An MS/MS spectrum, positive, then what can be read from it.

{"spectrum": "S1", "prec_mz": 171.1131, "charge": "1+", "mzs": [58.066,69.070,70.066,72.081,83.049,83.086,84.081,84.960,86.060,86.097,88.953,89.071,93.070,98.060,99.092,100.112,107.086,109.065,111.081,112.076,114.091,115.087,125.097,125.108,126.055,126.092,129.103,130.967,140.071,143.118,148.977,153.091,153.102,154.087,154.123,171.113], "intensities": [108,79,615,118,70,92,97,85,113,332,89,75,69,478,74,999,83,67,262,277,89,596,164,99,151,607,139,210,85,292,158,73,98,599,185,289], "ion": ["C3H8N+ (C5H7NO2 lost)","C5H9+ (C3H6N2O2 lost)","C4H8N+ (C4H7NO2 lost)","C4H10N+ (C4H5NO2 lost)","C5H7O+ (C3H8N2O lost)","C6H11+ (C2H4N2O2 lost)","C5H10N+ (C3H5NO2 lost)","","C4H8NO+ (C4H7NO lost)","C5H12N+ (C3H3NO2 lost)","","C3H9N2O+ (C5H6O lost)","C7H9+ (CH6N2O2 lost)","C5H8NO+ (C3H7NO lost)","C5H11N2+ (C3H4O2 lost)","C6H14N+ (C2HNO2 lost)","","C7H9O+ (CH6N2O lost)","C7H11O+ (CH4N2O lost)","C6H10NO+ (C2H5NO lost)","C6H12NO+ (C2H3NO lost)","C5H11N2O+ (C3H4O lost)","","C7H13N2+ (CH2O2 lost)","C6H8NO2+ (C2H7N lost)","C7H12NO+ (CH3NO lost)","C6H13N2O+ (C2H2O lost)","","C7H10NO2+ (CH5N lost)","C7H15N2O+ (CO lost)","","","C8H13N2O+ (H2O lost)","C8H12NO2+ (NH3 lost)","","precursor"]}
-> Composition C8H15N2O2+; not identified further. (p = 1.00). RT = 37 s

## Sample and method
Source: Homo sapiens
MS platform: Q Exactive
Method: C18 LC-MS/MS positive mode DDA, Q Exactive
Treatment: no bleaching (control)
Material: tooth crown (enamel and dentin)
Data set: phase 3 300 human teeth samples
Tags: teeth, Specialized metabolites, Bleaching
